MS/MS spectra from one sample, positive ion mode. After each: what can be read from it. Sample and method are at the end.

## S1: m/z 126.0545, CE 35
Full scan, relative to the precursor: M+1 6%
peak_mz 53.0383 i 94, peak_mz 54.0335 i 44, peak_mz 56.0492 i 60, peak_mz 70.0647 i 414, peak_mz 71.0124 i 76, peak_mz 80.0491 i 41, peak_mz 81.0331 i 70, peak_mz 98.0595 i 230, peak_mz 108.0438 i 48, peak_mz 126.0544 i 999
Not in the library, but it fragments like 4-Methylcatechol (Cc1ccc(O)c(O)c1) offset by +0.9952 = +N -CH. So [M+H]+ of C6H7NO2. The scaffold is a hypothesis. Elutes at 195 s.
Peak assignments: m/z 126.0544 precursor | m/z 108.0438 C6H6NO+ loss of H2O | m/z 98.0595 C5H8NO+ loss of CO | m/z 80.0491 C5H6N+ loss of CH2O2 | m/z 70.0647 C4H8N+ loss of C2O2 | m/z 56.0492 C3H6N+ loss of C3H2O2 | m/z 54.0335 C3H4N+ loss of C3H4O2 | m/z 53.0383 C4H5+ loss of C2H3NO2

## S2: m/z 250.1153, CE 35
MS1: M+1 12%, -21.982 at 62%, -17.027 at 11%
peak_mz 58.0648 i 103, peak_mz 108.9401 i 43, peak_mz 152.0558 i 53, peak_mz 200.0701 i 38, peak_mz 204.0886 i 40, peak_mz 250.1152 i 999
C10H17N3NaO3+; most likely C10H17N3O3 as [M+Na]+. No structure assigned. Likely class: Carboxylic acids and derivatives. Another ion of the same compound would help confirm this. Elutes at 196 s.
Peak assignments: m/z 250.1152 precursor | m/z 58.0648 C3H8N+

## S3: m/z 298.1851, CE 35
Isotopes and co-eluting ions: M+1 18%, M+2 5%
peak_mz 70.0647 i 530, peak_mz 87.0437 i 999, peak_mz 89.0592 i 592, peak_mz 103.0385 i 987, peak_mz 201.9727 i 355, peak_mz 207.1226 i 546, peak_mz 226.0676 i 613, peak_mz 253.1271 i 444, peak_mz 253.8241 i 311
Composition C12H28NO7+; not identified further. Elutes at 198 s.
Peak assignments: m/z 253.1271 C10H21O7+ loss of C2H7N | m/z 207.1226 C9H19O5+ loss of C3H9NO2 | m/z 103.0385 C4H7O3+ | m/z 89.0592 C4H9O2+ | m/z 87.0437 C4H7O2+

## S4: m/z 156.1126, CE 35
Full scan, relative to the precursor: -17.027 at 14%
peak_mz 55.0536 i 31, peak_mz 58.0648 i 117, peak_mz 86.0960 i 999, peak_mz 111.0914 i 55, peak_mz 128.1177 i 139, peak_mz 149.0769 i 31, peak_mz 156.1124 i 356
C7H14N3O+; most likely C7H13N3O as [M+H]+. No structure assigned. Elutes at 199 s.
Peak assignments: m/z 156.1124 precursor | m/z 128.1177 C6H14N3+ loss of CO | m/z 111.0914 C6H11N2+ loss of CH3NO | m/z 86.0960 C5H12N+ loss of C2H2N2O | m/z 58.0648 C3H8N+ loss of C4H6N2O
Structure candidates for C7H13N3O [M+H]+, most likely first: 0.12 2-amino-4-butan-2-yl-1,4-dihydroimidazol-5-one, CCC(C)C1N=C(N)NC1=O | 0.88 not listed

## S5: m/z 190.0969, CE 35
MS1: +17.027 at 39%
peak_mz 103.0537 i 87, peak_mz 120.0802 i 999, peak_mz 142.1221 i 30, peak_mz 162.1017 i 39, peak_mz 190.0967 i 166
C10H12N3O+; most likely C10H11N3O as [M+H]+. No structure assigned. Elutes at 199 s.
Peak assignments: m/z 190.0967 precursor | m/z 120.0802 C8H10N+ loss of C2H2N2O | m/z 103.0537 C8H7+ loss of C2H5N3O
Structure candidates for C10H11N3O [M+H]+, most likely first: 0.13 2-amino-4-benzyl-1,4-dihydroimidazol-5-one, NC1=NC(Cc2ccccc2)C(=O)N1 | 0.87 not listed

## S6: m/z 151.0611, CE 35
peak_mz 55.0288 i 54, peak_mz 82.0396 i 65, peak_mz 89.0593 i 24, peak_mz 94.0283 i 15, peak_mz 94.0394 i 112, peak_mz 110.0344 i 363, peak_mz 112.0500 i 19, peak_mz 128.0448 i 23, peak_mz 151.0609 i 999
Composition C6H7N4O+; not identified further. Likely class: Imidazopyrimidines. Elutes at 200 s.
Peak assignments: m/z 151.0609 precursor | m/z 112.0500 C4H6N3O+ loss of C2HN | m/z 110.0344 C4H4N3O+ loss of C2H3N | m/z 94.0394 C4H4N3+ loss of C2H3NO | m/z 94.0283 C5H4NO+ loss of CH3N3 | m/z 82.0396 C3H4N3+ loss of C3H3NO | m/z 55.0288 C2H3N2+ loss of C4H4N2O

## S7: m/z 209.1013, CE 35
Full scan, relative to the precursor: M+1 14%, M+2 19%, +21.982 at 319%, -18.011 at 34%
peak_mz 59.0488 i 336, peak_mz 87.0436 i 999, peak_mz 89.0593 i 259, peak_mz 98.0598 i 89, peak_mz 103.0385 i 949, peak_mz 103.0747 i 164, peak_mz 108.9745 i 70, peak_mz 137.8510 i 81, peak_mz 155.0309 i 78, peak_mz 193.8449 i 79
Composition C8H17O6+; not identified further. Elutes at 202 s.
Peak assignments: m/z 103.0747 C5H11O2+ | m/z 103.0385 C4H7O3+ | m/z 89.0593 C4H9O2+ | m/z 87.0436 C4H7O2+ | m/z 59.0488 C3H7O+

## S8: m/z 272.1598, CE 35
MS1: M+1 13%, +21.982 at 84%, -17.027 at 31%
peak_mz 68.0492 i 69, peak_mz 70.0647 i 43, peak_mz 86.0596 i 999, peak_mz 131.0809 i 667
C12H22N3O4+; most likely C12H21N3O4 as [M+H]+. No structure assigned. Likely class: Carboxylic acids and derivatives. Elutes at 205 s.
Peak assignments: m/z 131.0809 C5H11N2O2+ | m/z 86.0596 C4H8NO+ | m/z 70.0647 C4H8N+ | m/z 68.0492 C4H6N+

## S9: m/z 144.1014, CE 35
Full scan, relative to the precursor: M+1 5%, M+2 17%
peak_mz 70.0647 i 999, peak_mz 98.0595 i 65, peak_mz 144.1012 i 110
Composition C7H14NO2+; not identified further. Elutes at 206 s.
Peak assignments: m/z 144.1012 precursor | m/z 98.0595 C5H8NO+ loss of C2H6O | m/z 70.0647 C4H8N+ loss of C3H6O2

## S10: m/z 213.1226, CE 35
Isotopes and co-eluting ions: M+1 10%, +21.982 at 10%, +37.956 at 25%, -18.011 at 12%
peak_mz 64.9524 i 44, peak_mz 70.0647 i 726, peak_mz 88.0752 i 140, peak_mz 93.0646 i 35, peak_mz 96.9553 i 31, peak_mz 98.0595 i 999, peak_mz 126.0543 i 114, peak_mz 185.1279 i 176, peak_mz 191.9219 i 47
C10H17N2O3+; most likely C10H16N2O3 as [M+H]+. No structure assigned. Likely class: Carboxylic acids and derivatives. Elutes at 207 s.
Peak assignments: m/z 185.1279 C9H17N2O2+ loss of CO | m/z 126.0543 C6H8NO2+ loss of C4H9NO | m/z 98.0595 C5H8NO+ | m/z 88.0752 C4H10NO+ | m/z 70.0647 C4H8N+
Structure candidates for C10H16N2O3 [M+H]+, most likely first: 0.31 2-(morpholine-4-carbonyl)pyrrolidine-1-carbaldehyde, O=CN1CCCC1C(=O)N1CCOCC1 | 0.69 not listed

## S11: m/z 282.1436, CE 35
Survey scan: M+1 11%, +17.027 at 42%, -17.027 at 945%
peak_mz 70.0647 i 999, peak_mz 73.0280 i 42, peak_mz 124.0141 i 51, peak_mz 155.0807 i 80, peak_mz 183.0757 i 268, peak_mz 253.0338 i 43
Tentative composition C13H20N3O4+. Elutes at 207 s.
Peak assignments: m/z 183.0757 C8H11N2O3+ loss of C5H9NO | m/z 155.0807 C7H11N2O2+ | m/z 124.0141 C4H2N3O2+ | m/z 73.0280 C3H5O2+ | m/z 70.0647 C4H8N+

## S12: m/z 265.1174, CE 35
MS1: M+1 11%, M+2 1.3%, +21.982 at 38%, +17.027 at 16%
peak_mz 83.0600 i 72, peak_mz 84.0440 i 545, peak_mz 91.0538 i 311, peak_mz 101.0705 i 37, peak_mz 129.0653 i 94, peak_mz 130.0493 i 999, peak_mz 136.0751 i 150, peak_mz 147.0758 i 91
Putatively Phenylacetylglutamine (C13H16N2O4, [M+H]+): N=C(O)CCC(N=C(O)Cc1ccccc1)C(=O)O. Elutes at 209 s.
Peak assignments: m/z 147.0758 C5H11N2O3+ | m/z 136.0751 C8H10NO+ (piece *N=C(O)Cc1ccccc1) | m/z 130.0493 C5H8NO3+ (piece *C(CCC(=N)O)C(=O)O) | m/z 129.0653 C5H9N2O2+ | m/z 101.0705 C4H9N2O+ | m/z 91.0538 C7H7+ benzyl/tropylium | m/z 84.0440 C4H6NO+ | m/z 83.0600 C4H7N2+

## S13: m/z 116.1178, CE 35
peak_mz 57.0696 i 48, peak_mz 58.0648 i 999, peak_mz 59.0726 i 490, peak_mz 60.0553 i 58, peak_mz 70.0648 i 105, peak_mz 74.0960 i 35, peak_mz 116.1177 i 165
Composition C5H14N3+; not identified further. Elutes at 209 s.
Peak assignments: m/z 116.1177 precursor | m/z 70.0648 C4H8N+ loss of CH6N2 | m/z 58.0648 C3H8N+ loss of C2H6N2 | m/z 57.0696 C4H9+ loss of CH5N3

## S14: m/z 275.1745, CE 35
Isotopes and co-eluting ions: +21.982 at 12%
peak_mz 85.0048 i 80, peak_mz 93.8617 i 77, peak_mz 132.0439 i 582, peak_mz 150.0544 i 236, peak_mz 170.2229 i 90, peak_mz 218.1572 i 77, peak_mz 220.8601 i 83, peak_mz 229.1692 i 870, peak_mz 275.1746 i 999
Tentative composition C16H23N2O2+. Elutes at 211 s.
Peak assignments: m/z 275.1746 precursor | m/z 229.1692 C15H21N2+ loss of CH2O2 | m/z 150.0544 C8H8NO2+ | m/z 132.0439 C8H6NO+

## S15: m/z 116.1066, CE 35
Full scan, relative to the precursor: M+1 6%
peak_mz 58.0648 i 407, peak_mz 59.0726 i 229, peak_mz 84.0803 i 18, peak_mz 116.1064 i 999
Composition C6H14NO+; not identified further. Elutes at 213 s.
Peak assignments: m/z 116.1064 precursor | m/z 84.0803 C5H10N+ loss of CH4O | m/z 58.0648 C3H8N+ loss of C3H6O

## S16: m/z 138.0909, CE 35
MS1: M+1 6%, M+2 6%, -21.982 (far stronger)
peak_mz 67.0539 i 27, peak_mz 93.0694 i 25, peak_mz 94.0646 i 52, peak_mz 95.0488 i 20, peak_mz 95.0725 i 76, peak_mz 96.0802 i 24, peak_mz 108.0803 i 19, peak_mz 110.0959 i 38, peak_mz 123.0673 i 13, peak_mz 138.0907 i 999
C8H12NO+; most likely C8H11NO as [M+H]+. No structure assigned. Elutes at 213 s.
Peak assignments: m/z 138.0907 precursor | m/z 123.0673 C7H9NO+• | m/z 110.0959 C7H12N+ loss of CO | m/z 108.0803 C7H10N+ loss of CH2O | m/z 96.0802 C6H10N+ loss of C2H2O | m/z 95.0488 C6H7O+ loss of C2H5N | m/z 94.0646 C6H8N+ loss of C2H4O | m/z 93.0694 C7H9+ loss of CH3NO | m/z 67.0539 C5H7+ loss of C3H5NO

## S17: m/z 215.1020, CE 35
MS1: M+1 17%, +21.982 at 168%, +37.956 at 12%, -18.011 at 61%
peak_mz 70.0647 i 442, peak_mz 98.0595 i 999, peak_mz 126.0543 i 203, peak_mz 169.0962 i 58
C9H15N2O4+; most likely C9H14N2O4 as [M+H]+. No structure assigned. Likely class: Carboxylic acids and derivatives. Elutes at 216 s.
Peak assignments: m/z 169.0962 C8H13N2O2+ loss of CH2O2 | m/z 126.0543 C6H8NO2+ loss of C3H7NO2 | m/z 98.0595 C5H8NO+ | m/z 70.0647 C4H8N+
Structure candidates for C9H14N2O4 [M+H]+, most likely first: 0.19 CC(NC(=O)C1CCCN1C=O)C(=O)O (in silico) | 0.81 not listed

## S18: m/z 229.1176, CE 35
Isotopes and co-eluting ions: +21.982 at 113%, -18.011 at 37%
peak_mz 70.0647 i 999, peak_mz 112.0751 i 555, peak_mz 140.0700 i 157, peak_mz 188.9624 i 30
C10H17N2O4+; most likely C10H16N2O4 as [M+H]+. No structure assigned. Elutes at 216 s.
Peak assignments: m/z 140.0700 C7H10NO2+ loss of C3H7NO2 | m/z 112.0751 C6H10NO+ | m/z 70.0647 C4H8N+
Structure candidates for C10H16N2O4 [M+H]+, most likely first: 0.11 CC(=O)N1CCCC1C(=O)NC(C)C(=O)O (in silico) | 0.89 not listed

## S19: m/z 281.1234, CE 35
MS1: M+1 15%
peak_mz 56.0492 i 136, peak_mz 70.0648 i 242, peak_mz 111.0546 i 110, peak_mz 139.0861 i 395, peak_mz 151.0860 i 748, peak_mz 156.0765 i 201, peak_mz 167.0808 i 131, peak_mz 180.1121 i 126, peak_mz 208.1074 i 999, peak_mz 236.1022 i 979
C12H17N4O4+; most likely C12H16N4O4 as [M+H]+. No structure assigned. Likely class: Carboxylic acids and derivatives. Elutes at 216 s.
Peak assignments: m/z 236.1022 C11H14N3O3+ loss of CH3NO | m/z 208.1074 C10H14N3O2+ loss of C2H3NO2 | m/z 180.1121 C9H14N3O+ | m/z 167.0808 C8H11N2O2+ | m/z 156.0765 C6H10N3O2+ | m/z 151.0860 C8H11N2O+ | m/z 139.0861 C7H11N2O+ | m/z 111.0546 C5H7N2O+ | m/z 70.0648 C4H8N+ | m/z 56.0492 C3H6N+
Structure candidates for C12H16N4O4 [M+H]+, most likely first: 0.13 O=C1CN(C2CCC2N2CC(=O)NC(=O)C2)CC(=O)N1 | 0.87 not listed

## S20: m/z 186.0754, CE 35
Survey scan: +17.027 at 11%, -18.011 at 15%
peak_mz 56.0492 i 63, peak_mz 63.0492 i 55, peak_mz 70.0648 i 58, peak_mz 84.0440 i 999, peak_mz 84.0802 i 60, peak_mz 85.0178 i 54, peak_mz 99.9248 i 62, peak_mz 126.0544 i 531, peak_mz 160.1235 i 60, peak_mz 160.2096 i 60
Composition C8H12NO4+; not identified further. Elutes at 216 s.
Peak assignments: m/z 126.0544 C6H8NO2+ loss of C2H4O2 | m/z 84.0802 C5H10N+ | m/z 84.0440 C4H6NO+ | m/z 70.0648 C4H8N+ | m/z 56.0492 C3H6N+

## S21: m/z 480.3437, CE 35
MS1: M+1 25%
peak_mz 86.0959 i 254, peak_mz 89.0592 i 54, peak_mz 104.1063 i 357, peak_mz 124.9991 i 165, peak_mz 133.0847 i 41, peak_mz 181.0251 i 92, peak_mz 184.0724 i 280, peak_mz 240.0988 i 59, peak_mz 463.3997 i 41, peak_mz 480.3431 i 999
C24H51NO6P+; most likely C24H50NO6P as [M+H]+. No structure assigned. Elutes at 218 s.
Peak assignments: m/z 480.3431 precursor | m/z 240.0988 C8H19NO5P+ | m/z 184.0724 C5H15NO4P+ | m/z 181.0251 C5H10O5P+ | m/z 124.9991 C2H6O4P+ | m/z 104.1063 C5H14NO+ | m/z 86.0959 C5H12N+

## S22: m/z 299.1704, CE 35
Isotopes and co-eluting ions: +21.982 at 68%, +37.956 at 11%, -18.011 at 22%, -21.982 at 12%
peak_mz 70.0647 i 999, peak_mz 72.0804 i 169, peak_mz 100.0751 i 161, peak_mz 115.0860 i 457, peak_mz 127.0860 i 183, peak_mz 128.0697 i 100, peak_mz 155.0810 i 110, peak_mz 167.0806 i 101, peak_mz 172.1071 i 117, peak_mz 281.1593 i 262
Composition C13H23N4O4+; not identified further. Elutes at 219 s.
Peak assignments: m/z 281.1593 C13H21N4O3+ loss of H2O | m/z 172.1071 C7H14N3O2+ | m/z 167.0806 C8H11N2O2+ | m/z 155.0810 C7H11N2O2+ | m/z 128.0697 C6H10NO2+ | m/z 127.0860 C6H11N2O+ | m/z 115.0860 C5H11N2O+ | m/z 100.0751 C5H10NO+ | m/z 72.0804 C4H10N+ | m/z 70.0647 C4H8N+

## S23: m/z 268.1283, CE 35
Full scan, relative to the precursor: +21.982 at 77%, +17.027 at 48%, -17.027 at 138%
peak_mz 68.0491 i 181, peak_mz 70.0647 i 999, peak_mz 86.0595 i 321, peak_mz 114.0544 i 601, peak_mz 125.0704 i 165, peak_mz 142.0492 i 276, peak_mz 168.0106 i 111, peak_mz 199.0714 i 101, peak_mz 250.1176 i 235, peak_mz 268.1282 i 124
C12H18N3O4+; most likely C12H17N3O4 as [M+H]+. No structure assigned. Elutes at 219 s.
Peak assignments: m/z 268.1282 precursor | m/z 250.1176 C12H16N3O3+ loss of H2O | m/z 142.0492 C6H8NO3+ | m/z 125.0704 C6H9N2O+ | m/z 114.0544 C5H8NO2+ | m/z 86.0595 C4H8NO+ | m/z 70.0647 C4H8N+ | m/z 68.0491 C4H6N+

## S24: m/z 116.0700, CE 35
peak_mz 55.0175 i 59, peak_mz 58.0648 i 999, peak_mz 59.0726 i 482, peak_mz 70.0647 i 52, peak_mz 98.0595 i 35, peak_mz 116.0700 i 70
Composition C5H10NO2+; not identified further. Elutes at 219 s.
Peak assignments: m/z 116.0700 precursor | m/z 70.0647 C4H8N+ loss of CH2O2 | m/z 58.0648 C3H8N+ loss of C2H2O2 | m/z 55.0175 C3H3O+ loss of C2H7NO
Structure candidates for C5H10NO2 [M]+, most likely first: 0.09 C[N+](C)(C)C(=O)C=O (in silico) | 0.03 C[N+](C)(C)C1OC1=O (in silico) | 0.88 not listed

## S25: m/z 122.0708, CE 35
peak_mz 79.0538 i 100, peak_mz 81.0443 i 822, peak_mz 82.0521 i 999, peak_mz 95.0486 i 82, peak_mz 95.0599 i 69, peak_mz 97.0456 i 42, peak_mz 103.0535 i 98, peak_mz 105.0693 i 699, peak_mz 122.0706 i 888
Composition C6H8N3+; not identified further. Elutes at 221 s.
Peak assignments: m/z 122.0706 precursor | m/z 95.0599 C5H7N2+ loss of HCN | m/z 81.0443 C4H5N2+ loss of C2H3N

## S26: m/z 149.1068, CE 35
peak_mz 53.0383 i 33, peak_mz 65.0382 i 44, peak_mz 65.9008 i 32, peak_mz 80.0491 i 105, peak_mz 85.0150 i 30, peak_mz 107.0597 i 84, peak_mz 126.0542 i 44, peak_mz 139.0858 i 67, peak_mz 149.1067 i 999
Composition C9H13N2+; not identified further. Elutes at 222 s.
Peak assignments: m/z 149.1067 precursor | m/z 107.0597 C6H7N2+ loss of C3H6 | m/z 80.0491 C5H6N+ loss of C4H7N | m/z 65.0382 C5H5+ loss of C4H8N2 | m/z 53.0383 C4H5+ loss of C5H8N2

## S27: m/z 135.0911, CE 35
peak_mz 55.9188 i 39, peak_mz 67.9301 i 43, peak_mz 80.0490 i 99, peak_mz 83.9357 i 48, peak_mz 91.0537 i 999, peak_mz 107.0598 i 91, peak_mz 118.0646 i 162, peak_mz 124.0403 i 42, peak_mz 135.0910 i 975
Composition C8H11N2+; not identified further. Likely class: Benzene and substituted derivatives. Elutes at 224 s.
Peak assignments: m/z 135.0910 precursor | m/z 118.0646 C8H8N+ loss of NH3 | m/z 107.0598 C6H7N2+ loss of C2H4 | m/z 91.0537 C7H7+ loss of CH4N2 | m/z 80.0490 C5H6N+ loss of C3H5N

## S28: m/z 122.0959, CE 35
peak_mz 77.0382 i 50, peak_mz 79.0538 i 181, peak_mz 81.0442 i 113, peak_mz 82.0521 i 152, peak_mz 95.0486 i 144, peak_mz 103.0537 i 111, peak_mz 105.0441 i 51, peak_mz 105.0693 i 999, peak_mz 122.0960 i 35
[M+H]+, C8H11N, NCCc1ccccc1, Phenethylamine [level 2]. (Benzene and substituted derivatives). Elutes at 224 s.
Peak assignments: m/z 122.0960 precursor | m/z 105.0693 C8H9+ loss of NH3 | m/z 79.0538 C6H7+ loss of C2H5N | m/z 77.0382 C6H5+ phenyl

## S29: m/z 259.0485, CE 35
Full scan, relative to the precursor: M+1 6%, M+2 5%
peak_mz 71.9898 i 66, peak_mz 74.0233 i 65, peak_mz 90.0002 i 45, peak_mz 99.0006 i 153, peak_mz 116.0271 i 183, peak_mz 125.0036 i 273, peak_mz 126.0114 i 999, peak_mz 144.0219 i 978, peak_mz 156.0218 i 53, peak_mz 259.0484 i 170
C8H11N4O4S+; most likely C8H10N4O4S as [M+H]+. No structure assigned. Elutes at 224 s.
Peak assignments: m/z 259.0484 precursor | m/z 156.0218 C5H6N3OS+ | m/z 144.0219 C4H6N3OS+ | m/z 126.0114 C4H4N3S+ | m/z 125.0036 C4H3N3S+• | m/z 116.0271 C3H6N3S+ | m/z 99.0006 C3H3N2S+ | m/z 90.0002 C2H4NOS+ | m/z 74.0233 C2H4NO2+ | m/z 71.9898 C2H2NS+
Structure candidates for C8H10N4O4S [M+H]+, most likely first: 0.20 CON=C(C(=O)NCC(=O)O)c1csc(N)n1 (in silico) | 0.04 Nc1nc(C(C=O)=NOCC(N)C(=O)O)cs1 | 0.76 not listed

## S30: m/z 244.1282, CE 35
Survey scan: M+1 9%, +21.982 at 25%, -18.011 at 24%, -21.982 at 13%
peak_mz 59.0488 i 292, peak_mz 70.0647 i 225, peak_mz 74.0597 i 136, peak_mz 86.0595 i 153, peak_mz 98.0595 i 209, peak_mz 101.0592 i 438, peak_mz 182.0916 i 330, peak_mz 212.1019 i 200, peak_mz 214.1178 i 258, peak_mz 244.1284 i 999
Composition C10H18N3O4+; not identified further. Elutes at 224 s.
Peak assignments: m/z 244.1284 precursor | m/z 214.1178 C9H16N3O3+ loss of CH2O | m/z 212.1019 C9H14N3O3+ loss of CH4O | m/z 182.0916 C8H12N3O2+ loss of C2H6O2 | m/z 101.0592 C5H9O2+ | m/z 98.0595 C5H8NO+ | m/z 86.0595 C4H8NO+ | m/z 74.0597 C3H8NO+ | m/z 70.0647 C4H8N+ | m/z 59.0488 C3H7O+

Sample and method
Organism: Homo sapiens
Instrument: Obitrap ID-X Tribrid
Material: tibial bone
Decomposition stage: Fresh
Method: HILIC, positive ESI, metabolomics
Clinical group: deceased body donor
Time: 2-10 days (fresh, pre-placement)
Dataset: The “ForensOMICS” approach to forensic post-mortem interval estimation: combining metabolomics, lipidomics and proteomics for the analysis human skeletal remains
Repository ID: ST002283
